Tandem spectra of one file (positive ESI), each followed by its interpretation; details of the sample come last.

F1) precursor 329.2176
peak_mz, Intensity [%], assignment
60.056, 8, 
70.065, 15, C4H8N+
95.085, 13, 
109.101, 6, 
112.087, 9, C5H10N3+
115.087, 5, C5H11N2O+
116.071, 12, C5H10NO2+
119.086, 7, 
137.096, 9, C9H13O+
151.039, 9, 
155.107, 44, C9H15O2+
156.110, 5, 
158.092, 25, C6H12N3O2+
175.119, 37, C6H15N4O2+
181.049, 11, 
251.175, 5, C14H23N2O2+ loss of CH6N2O2
311.206, 4, C15H27N4O3+ loss of H2O
329.217, 100, C15H29N4O4+ precursor
ID: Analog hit: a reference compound | CCCC=CC(=O)NC(CCCNC(=N)N)C(=O)O | [M+H]+ | delta +58.0419 | +C3H6O. Likely C15H28N4O4, observed as [M+H]+. Treat the relationship as a lead only. RT = 2.3 min

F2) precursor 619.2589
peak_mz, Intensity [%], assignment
121.029, 63, C7H5O2+
137.060, 50, C8H9O2+
139.039, 21, C7H7O3+
149.060, 11, C9H9O2+
167.070, 15, C9H11O3+
177.057, 11, 
193.086, 51, C11H13O3+
195.066, 23, C10H11O4+
209.081, 52, C11H13O4+
210.088, 12, 
211.097, 100, C11H15O4+
212.100, 24, 
265.070, 16, 
283.080, 13, 
311.146, 32, 
349.111, 22, 
473.199, 16, C20H34NaO11+
619.262, 38, C26H44NaO15+ precursor
ID: Ion C26H44NaO15+, likely [M+Na]+ of C26H44O15; structure open. Another ion of the same compound would help confirm this. RT = 2.4 min

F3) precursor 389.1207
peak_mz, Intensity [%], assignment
71.049, 4, C4H7O+
85.028, 7, C4H5O2+
99.044, 5, C5H7O2+
123.044, 3, 
137.096, 6, C9H13O+
149.023, 15, C8H5O3+
161.096, 11, C11H13O+
165.091, 14, C10H13O2+
177.016, 7, C7H6NaO4+
189.091, 4, C12H13O2+
192.039, 100, 
193.043, 12, 
207.102, 8, C12H15O3+
229.086, 5, C14H13O3+
389.120, 71, C18H22NaO8+ precursor
ID: Ion C18H22NaO8+, likely [M+Na]+ of C18H22O8; structure open. RT = 2.3 min

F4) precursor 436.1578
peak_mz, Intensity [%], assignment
69.034, 14, C4H5O+
81.033, 22, C5H5O+
85.028, 19, C4H5O2+
106.029, 69, C6H4NO+
109.028, 28, C6H5O2+
124.039, 100, C6H6NO2+
127.039, 18, C6H7O3+
137.061, 16, 
149.061, 15, 
151.075, 40, C9H11O2+
167.070, 33, C9H11O3+
181.049, 42, C9H9O4+
205.086, 22, C12H13O3+
208.073, 18, 
209.080, 17, C11H13O4+
249.112, 54, C14H17O4+
250.070, 39, C12H12NO5+
268.081, 40, C12H14NO6+
ID: Ion C21H26NO9+, likely [M+H]+ of C21H25NO9; structure open. Class: Organooxygen compounds. RT = 2.2 min

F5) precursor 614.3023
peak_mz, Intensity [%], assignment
71.049, 11, C4H7O+
85.028, 19, C4H5O2+
121.065, 34, C8H9O+
139.075, 12, C8H11O2+
147.117, 11, C11H15+
157.086, 11, C8H13O3+
193.122, 17, C12H17O2+
199.112, 14, C14H15O+
207.138, 12, C13H19O2+
211.133, 19, C12H19O3+
217.122, 73, C14H17O2+
218.126, 13, 
235.133, 86, C14H19O3+
236.136, 17, 
253.143, 100, C14H21O4+
254.146, 18, 
271.153, 20, C14H23O5+
289.164, 28, C14H25O6+
ID: Ion C26H48NO15+, likely [M+NH4]+ of C26H44O15; structure open. Class: Fatty Acyls. RT = 2.4 min

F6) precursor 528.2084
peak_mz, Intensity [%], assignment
81.034, 11, C5H5O+
85.028, 13, C4H5O2+
97.028, 20, C5H5O2+
105.033, 100, C7H5O+
109.028, 23, C6H5O2+
121.028, 47, C7H5O2+
123.044, 19, C7H7O2+
127.039, 20, C6H7O3+
137.060, 14, C8H9O2+
139.039, 22, C7H7O3+
163.075, 31, C10H11O2+
167.070, 64, C9H11O3+
177.055, 34, C10H9O3+
181.049, 16, C9H9O4+
209.081, 27, C11H13O4+
227.091, 35, C11H15O5+
249.075, 34, C13H13O5+
267.086, 18, C13H15O6+
ID: Ion C24H34NO12+, likely [M+NH4]+ of C24H30O12; structure open. RT = 2.2 min

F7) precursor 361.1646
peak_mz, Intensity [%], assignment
99.044, 7, C5H7O2+
107.049, 6, C7H7O+
125.061, 6, 
125.098, 7, 
137.060, 9, C8H9O2+
151.075, 8, C9H11O2+
155.070, 6, C8H11O3+
157.065, 6, C11H9O+
161.060, 8, C10H9O2+
162.067, 7, 
163.075, 11, C10H11O2+
167.070, 29, C9H11O3+
181.050, 100, C9H9O4+
181.089, 32, 
182.053, 12, 
189.091, 26, C12H13O2+
285.111, 10, C17H17O4+ loss of C3H8O2
309.169, 7, 
ID: Ion C20H25O6+, likely [M+H]+ of C20H24O6; structure open. RT = 2.5 min

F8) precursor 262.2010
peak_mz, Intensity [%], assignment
71.049, 15, C4H7O+
99.044, 11, C5H7O2+
99.080, 11, C6H11O+
109.101, 81, C8H13+
123.080, 21, C8H11O+
127.075, 12, C7H11O2+
127.112, 88, C8H15O+
128.115, 9, 
133.101, 8, C10H13+
149.132, 11, C11H17+
151.112, 34, C10H15O+
169.122, 10, C10H17O2+ loss of C3H11NO2
173.132, 9, C13H17+ loss of H11NO4
191.143, 22, C13H19O+ loss of H9NO3
209.154, 71, C13H21O2+ loss of 2 H2O + NH3
210.157, 13, 
227.164, 100, C13H23O3+ loss of H2O + NH3
228.167, 18, 
ID: Ion C13H28NO4+, likely [M+NH4]+ of C13H24O4; structure open. RT = 2.5 min.
Possible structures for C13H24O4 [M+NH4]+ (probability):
  CC(=O)CCC(O)C1(C)CCC(C(C)(C)O)O1 0.11
  not listed 0.89

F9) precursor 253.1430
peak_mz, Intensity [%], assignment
81.070, 27, C6H9+
93.070, 25, C7H9+
97.065, 16, C6H9O+
99.044, 20, C5H7O2+
107.086, 19, C8H11+
109.065, 36, C7H9O+
121.065, 96, C8H9O+
127.075, 19, C7H11O2+
147.117, 27, C11H15+
171.117, 20, C13H15+ loss of CH6O4
175.114, 19, 
189.127, 27, C13H17O+ loss of CH2O2 + H2O
193.122, 16, C12H17O2+ loss of C2H4O2
199.112, 41, C14H15O+ loss of 3 H2O
213.923, 18, 
217.122, 100, C14H17O2+ loss of 2 H2O
218.126, 19, 
235.133, 54, C14H19O3+ loss of H2O
ID: Ion formula C14H21O4+; adduct and structure open. Co-elutes with F5, which gives this ion as a fragment: possibly formed in the source. RT = 2.4 min

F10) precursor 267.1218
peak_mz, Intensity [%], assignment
129.070, 5, C10H9+
131.086, 9, C10H11+
157.065, 4, 
159.080, 19, C11H11O+
161.096, 6, C11H13O+
171.080, 4, 
187.075, 17, C12H11O2+ loss of C2H8O3
189.091, 8, C12H13O2+ loss of C2H6O3
204.078, 7, 
219.101, 6, C13H15O3+ loss of CH4O2
221.117, 3, 
231.101, 6, C14H15O3+ loss of 2 H2O
249.112, 100, C14H17O4+ loss of H2O
250.115, 21, 
ID: Ion C14H19O5+, likely [M+H]+ of C14H18O5; structure open. RT = 2.2 min

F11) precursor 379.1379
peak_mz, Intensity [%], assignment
73.029, 5, C3H5O2+
99.044, 5, C5H7O2+
121.065, 5, C8H9O+
137.060, 5, C8H9O2+
153.055, 4, C8H9O3+
167.070, 24, C9H11O3+
179.070, 21, C10H11O3+
181.050, 94, C9H9O4+
181.085, 10, C10H13O3+
182.053, 10, 
207.065, 100, C11H11O4+
208.069, 14, 
233.117, 7, C14H17O3+
241.085, 5, C15H13O3+
249.112, 10, C14H17O4+
273.111, 6, C16H17O4+
301.106, 9, C17H17O5+ loss of C2H6O3
333.133, 13, C18H21O6+ loss of CH2O2
ID: Ion C19H23O8+, likely [M+H]+ of C19H22O8; structure open. RT = 2.4 min.
Possible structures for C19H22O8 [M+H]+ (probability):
  COc1cc(C(=O)C(CO)c2cc(OC)c(O)c(OC)c2)cc(OC)c1O 0.18
  COc1cc(C(=O)C(CO)Oc2c(OC)cccc2OC)cc(OC)c1O 0.07
  not listed 0.75

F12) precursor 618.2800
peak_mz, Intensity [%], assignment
133.067, 4, 
137.060, 3, 
149.060, 11, C9H9O2+
153.091, 4, 
161.060, 4, C10H9O2+
163.077, 4, 
165.093, 3, 
167.070, 12, C9H11O3+
177.055, 11, C10H9O3+
181.050, 5, C9H9O4+
181.086, 11, C10H13O3+
193.086, 48, C11H13O3+
194.089, 6, 
195.102, 4, 
209.081, 56, C11H13O4+
210.084, 8, 
211.096, 100, C11H15O4+
212.100, 15, 
ID: Ion C28H44NO14+, likely [M+NH4]+ of C28H40O14; structure open. Class: Lignan glycosides. RT = 2.3 min.
Possible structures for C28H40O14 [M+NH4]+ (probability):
  COc1cc(C(OC2OC(CO)C(O)C(O)C2O)C(CO)Oc2c(OC)cc(CCCO)cc2OC)cc(OC)c1O (in silico) 0.06
  COc1cc(CCCO)cc(OC)c1OC(CO)C(O)c1cc(OC)c(OC2OC(CO)C(O)C(O)C2O)c(OC)c1 (in silico) 0.04
  COc1cc(C(O)C(COC2OC(CO)C(O)C(O)C2O)Oc2c(OC)cc(CCCO)cc2OC)cc(OC)c1O (in silico) 0.03
  not listed 0.87

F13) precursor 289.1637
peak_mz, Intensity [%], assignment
81.070, 17, C6H9+
93.070, 23, C7H9+
95.085, 19, C7H11+
97.065, 19, C6H9O+
109.065, 26, C7H9O+
121.065, 76, C8H9O+
139.076, 25, C8H11O2+
147.117, 37, C11H15+
165.127, 20, C11H17O+
175.112, 29, C12H15O+
189.127, 23, C13H17O+
193.123, 29, C12H17O2+ loss of C2H8O4
199.112, 30, C14H15O+ loss of H10O5
211.133, 26, C12H19O3+ loss of C2H6O3
217.122, 100, C14H17O2+ loss of H8O4
218.126, 20, 
235.133, 61, C14H19O3+ loss of 3 H2O
253.143, 31, C14H21O4+ loss of 2 H2O
ID: Ion C14H25O6+, likely [M+H]+ of C14H24O6; structure open. RT = 2.4 min.
Possible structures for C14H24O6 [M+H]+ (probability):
  3,10-dihydroxy-4,9-dimethyldodec-6-enedioic acid, CC(CC=CCC(C)C(O)CC(=O)O)C(O)CC(=O)O 0.30
  not listed 0.70

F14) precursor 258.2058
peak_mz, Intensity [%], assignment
95.086, 3, 
126.091, 4, 
164.094, 4, 
199.133, 100, C11H19O3+ loss of C3H9N
200.136, 16, 
258.206, 43, C14H28NO3+ precursor
ID: Ion formula C14H28NO3+; adduct and structure open. RT = 2.6 min.
Possible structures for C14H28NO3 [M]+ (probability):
  CC(=O)CCCCCCC(=O)OCC[N+](C)(C)C (in silico) 0.12
  C[N+](C)(C)CCOC(=O)CCCCCCCC=O (in silico) 0.05
  not listed 0.83

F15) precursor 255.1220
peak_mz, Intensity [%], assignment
57.034, 97, C3H5O+
93.070, 22, C7H9+
95.085, 25, C7H11+
97.065, 33, C6H9O+
99.044, 60, C5H7O2+
107.085, 23, C8H11+
109.065, 23, C7H9O+
111.080, 51, C7H11O+
159.081, 23, C11H11O+ loss of C2H8O4
165.091, 23, C10H13O2+ loss of C3H6O3
173.096, 20, C12H13O+ loss of CH6O4
181.052, 25, 
181.086, 100, C10H13O3+ loss of C3H6O2
213.923, 59, 
215.036, 65, 
233.047, 26, 
237.076, 34, 
255.121, 71, C13H19O5+ precursor
ID: Ion formula C13H19O5+; adduct and structure open. Another ion of the same compound would help confirm this. RT = 2.2 min

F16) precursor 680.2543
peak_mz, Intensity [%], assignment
137.060, 28, C8H9O2+
151.039, 25, C8H7O3+
155.071, 4, 
167.070, 9, C9H11O3+
169.050, 5, C8H9O4+
181.050, 100, C9H9O4+
182.053, 10, 
199.060, 9, C9H11O5+
313.091, 3, 
325.091, 6, C15H17O8+
343.102, 7, C15H19O9+
ID: Ion C32H42NO15+, likely [M+NH4]+ of C32H38O15; structure open. RT = 2.5 min

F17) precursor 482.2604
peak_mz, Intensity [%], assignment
69.034, 7, C4H5O+
71.049, 7, C4H7O+
81.070, 6, C6H9+
85.028, 6, C4H5O2+
87.044, 10, C4H7O2+
93.070, 7, C7H9+
97.028, 14, C5H5O2+
107.086, 5, C8H11+
115.039, 26, C5H7O3+
133.050, 20, C5H9O4+
135.117, 17, C10H15+
153.127, 100, C10H17O+
154.131, 12, 
181.050, 15, C9H9O4+
ID: Ion C21H40NO11+, likely [M+NH4]+ of C21H36O11; structure open. RT = 2.5 min.
Possible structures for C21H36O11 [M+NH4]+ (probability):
  C=CC1(C)CCC(C(C)(C)OC2OC(COC3OCC(O)(CO)C3O)C(O)C(O)C2O)O1 0.13
  CC1(C)C2CCC(O)(COC3OC(COC4OCC(O)(CO)C4O)C(O)C(O)C3O)C1C2 0.04
  CC1(C)OC2(C)CCC1CC2OC1OC(COC2OCC(O)(CO)C2O)C(O)C(O)C1O 0.04
  Linalool oxide D 3-[apiosyl-(1->6)-glucoside], C=CC1(C)CCC(OC2OC(COC3OCC(O)(CO)C3O)C(O)C(O)C2O)C(C)(C)O1 0.04
  not listed 0.75

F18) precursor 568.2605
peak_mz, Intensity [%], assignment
71.049, 46, C4H7O+
83.049, 22, C5H7O+
85.028, 83, C4H5O2+
111.044, 23, C6H7O2+
129.055, 43, C6H9O3+
137.096, 25, C9H13O+
147.067, 11, 
161.096, 61, C11H13O+
165.091, 85, C10H13O2+
166.095, 11, 
181.050, 11, C9H9O4+
189.091, 25, C12H13O2+
207.102, 100, C12H15O3+
208.105, 16, 
219.101, 11, C13H15O3+
225.112, 41, C12H17O4+
249.112, 13, C14H17O4+
371.171, 12, C18H27O8+
ID: Ion C24H42NO14+, likely [M+NH4]+ of C24H38O14; structure open. RT = 2.3 min

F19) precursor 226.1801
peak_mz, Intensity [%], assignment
71.049, 8, C4H7O+
87.044, 7, C4H7O2+
98.060, 34, 
99.044, 6, C5H7O2+
109.101, 10, C8H13+
116.071, 63, 
123.080, 24, C8H11O+
127.112, 7, C8H15O+ loss of C5H9NO
133.101, 9, C10H13+ loss of C3H11NO2
151.112, 11, C10H15O+ loss of C3H9NO
163.940, 7, 
167.070, 10, 
173.132, 6, C13H17+ loss of 2 H2O + NH3
182.118, 9, C10H16NO2+ loss of C3H8
191.143, 7, C13H19O+ loss of H2O + NH3
209.081, 7, 
209.154, 13, C13H21O2+ loss of NH3
226.180, 100, C13H24NO2+ precursor
ID: Ion formula C13H24NO2+; adduct and structure open. RT = 2.2 min

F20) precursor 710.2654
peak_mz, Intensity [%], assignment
137.060, 17, C8H9O2+
155.070, 4, 
167.070, 17, C9H11O3+
181.050, 100, C9H9O4+
182.053, 11, 
199.060, 10, C9H11O5+
303.121, 4, 
325.091, 6, C15H17O8+
343.102, 6, C15H19O9+
ID: Ion C33H44NO16+, likely [M+NH4]+ of C33H40O16; structure open. Class: Tannins. RT = 2.5 min

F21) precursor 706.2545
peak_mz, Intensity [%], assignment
153.055, 4, C8H9O3+
155.070, 5, C8H11O3+
181.050, 100, C9H9O4+
182.053, 11, 
185.081, 19, C9H13O4+
199.060, 10, C9H11O5+
325.091, 4, C15H17O8+
343.102, 6, C15H19O9+
ID: Ion C30H44NO18+, likely [M+NH4]+ of C30H40O18; structure open. Class: Tannins. RT = 2.3 min

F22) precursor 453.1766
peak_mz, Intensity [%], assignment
73.029, 16, C3H5O2+
121.066, 8, C8H9O+
123.044, 16, C7H7O2+
140.047, 23, 
149.062, 13, 
155.070, 81, C8H11O3+
156.074, 11, 
167.072, 18, 
177.055, 16, C10H9O3+
179.072, 7, 
181.050, 100, C9H9O4+
181.089, 9, 
182.053, 9, 
191.070, 10, C11H11O3+
209.081, 46, C11H13O4+
210.088, 7, 
225.079, 8, 
227.091, 60, C11H15O5+
ID: Ion formula C22H29O10+; adduct and structure open. Class: Organooxygen compounds. RT = 2.3 min

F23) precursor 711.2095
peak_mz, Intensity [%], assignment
70.066, 3, 
80.959, 3, 
92.933, 3, 
93.924, 3, 
137.061, 4, 
139.040, 5, C7H7O3+
181.052, 7, 
203.034, 15, C11H7O4+
220.038, 16, 
271.100, 3, 
291.119, 27, 
315.349, 4, 
365.090, 4, 
383.100, 4, 
549.158, 100, C24H30NaO13+
550.161, 27, 
711.210, 67, C30H40NaO18+ precursor
ID: Ion C30H40NaO18+, likely [M+Na]+ of C30H40O18; structure open. Class: Tannins. RT = 2.3 min.
Possible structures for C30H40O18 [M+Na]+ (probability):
  COc1cc(C(=O)OCC2OC(Oc3c(OC)cc(CO)cc3OC)C(O)C(O)C2O)cc(OC)c1OC1OC(CO)C(O)C(O)C1O (in silico) 0.19
  COc1cc(OC2OC(COC(=O)c3cc(OC)c(OC4OC(CO)C(O)C(O)C4O)c(OC)c3)C(O)C(O)C2O)cc(OC)c1OC (in silico) 0.03
  not listed 0.78

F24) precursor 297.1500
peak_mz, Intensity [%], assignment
99.044, 13, C5H7O2+
99.080, 17, C6H11O+
107.049, 14, C7H7O+
109.101, 27, C8H13+
127.112, 18, C8H15O+
133.065, 25, C9H9O+
181.050, 15, 
211.076, 40, C14H11O2+ loss of C5H10O
219.081, 14, C16H11O+ loss of C3H10O2
223.076, 35, C15H11O2+ loss of C4H10O
223.111, 25, C16H15O+ loss of C3H6O2
237.091, 97, C16H13O2+ loss of C3H8O
238.099, 27, 
251.106, 16, C17H15O2+ loss of C2H6O
261.127, 53, C19H17O+ loss of 2 H2O
275.080, 13, 
279.137, 100, C19H19O2+ loss of H2O
280.140, 24, 
ID: Ion C19H21O3+, likely [M+H]+ of C19H20O3; structure open. RT = 2.4 min

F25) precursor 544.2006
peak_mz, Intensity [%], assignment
107.049, 3, 
135.044, 4, C8H7O2+
149.060, 4, 
151.039, 6, C8H7O3+
155.070, 3, 
167.070, 20, C9H11O3+
181.050, 100, C9H9O4+
182.053, 10, 
199.060, 10, C9H11O5+
225.076, 7, C11H13O5+
325.091, 7, C15H17O8+
343.102, 5, C15H19O9+
ID: Ion C24H34NO13+, likely [M+NH4]+ of C24H30O13; structure open. Class: Tannins. RT = 2.2 min.
Possible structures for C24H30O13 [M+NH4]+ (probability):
  COc1cc(C(=O)OCC2OC(Oc3c(OC)cc(CO)cc3OC)C(O)C(O)C2O)cc(OC)c1O (in silico) 0.18
  COc1cc(COC2OC(COC(=O)c3cc(OC)c(O)c(OC)c3)C(O)C(O)C2O)cc(OC)c1O (in silico) 0.03
  not listed 0.79

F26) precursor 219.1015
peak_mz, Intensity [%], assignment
129.070, 13, C10H9+ loss of C3H6O3
131.086, 21, C10H11+ loss of C3H4O3
141.070, 13, C11H9+ loss of C2H6O3
157.065, 13, C11H9O+ loss of C2H6O2
158.072, 6, 
159.080, 24, C11H11O+ loss of C2H4O2
169.065, 11, C12H9O+ loss of CH6O2
172.953, 5, 
174.068, 37, 
175.075, 12, C11H11O2+ loss of C2H4O
177.091, 5, C11H13O2+ loss of C2H2O
186.068, 9, 
189.091, 91, C12H13O2+ loss of CH2O
190.094, 15, 
191.107, 7, C12H15O2+ loss of CO
201.091, 34, C13H13O2+ loss of H2O
202.095, 6, 
219.102, 100, C13H15O3+ precursor
ID: Ion formula C13H15O3+; adduct and structure open. RT = 2.5 min

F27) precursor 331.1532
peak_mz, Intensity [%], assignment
91.054, 8, C7H7+
119.049, 11, C8H7O+
137.060, 53, C8H9O2+
149.060, 14, C9H9O2+
151.075, 100, C9H11O2+
152.079, 10, 
157.065, 10, C11H9O+
163.075, 22, C10H11O2+
189.091, 31, C12H13O2+
195.081, 14, C14H11O+
223.075, 8, 
227.107, 30, C15H15O2+
253.085, 10, C16H13O3+ loss of C3H10O2
253.121, 13, C17H17O2+ loss of C2H6O3
255.101, 26, C16H15O3+ loss of C3H8O2
285.111, 15, C17H17O4+ loss of C2H6O
287.127, 29, C17H19O4+ loss of C2H4O
313.142, 8, C19H21O4+ loss of H2O
ID: Ion formula C19H23O5+; adduct and structure open. RT = 2.4 min

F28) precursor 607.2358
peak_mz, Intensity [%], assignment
85.029, 2, 
123.045, 2, 
137.061, 3, 
151.041, 5, 
165.056, 2, 
179.073, 3, 
181.050, 9, C9H9O4+
189.052, 49, C9H10NaO3+
190.061, 9, 
429.157, 3, 
444.175, 7, 
445.125, 2, 
445.183, 50, C22H30NaO8+
446.186, 11, 
607.235, 100, C28H40NaO13+ precursor
ID: Ion C28H40NaO13+, likely [M+Na]+ of C28H40O13; structure open. Class: Lignan glycosides. RT = 2.3 min.
Possible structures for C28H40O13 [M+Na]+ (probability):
  COc1cc(CC(CO)C(CO)Cc2cc(OC)c(OC3OC(CO)C(O)C(O)C3O)c(OC)c2)cc(OC)c1O 0.45
  COCC(Cc1cc(OC)c(O)c(OC)c1)C(COC1OC(CO)C(O)C(O)C1O)Cc1cc(O)c(O)c(OC)c1 0.04
  COc1cc(CC(CO)C(COC2OC(CO)C(O)C(O)C2O)Cc2cc(OC)c(O)c(OC)c2)cc(OC)c1O 0.03
  not listed 0.48

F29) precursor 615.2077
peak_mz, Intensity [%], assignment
137.060, 7, C8H9O2+
151.039, 28, C8H7O3+
155.070, 4, 
167.070, 3, 
169.049, 4, C8H9O4+
181.050, 100, C9H9O4+
182.053, 11, 
199.060, 5, C9H11O5+
325.097, 4, 
ID: Ion formula C31H35O13+; adduct and structure open. Class: Tannins. RT = 2.5 min

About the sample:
Sample origin: Homo sapiens
Acquired on: Q Exactive
Preparation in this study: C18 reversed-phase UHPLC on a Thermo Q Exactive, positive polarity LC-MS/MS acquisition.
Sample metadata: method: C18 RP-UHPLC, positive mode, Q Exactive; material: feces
Dataset: ONR HumanStudy
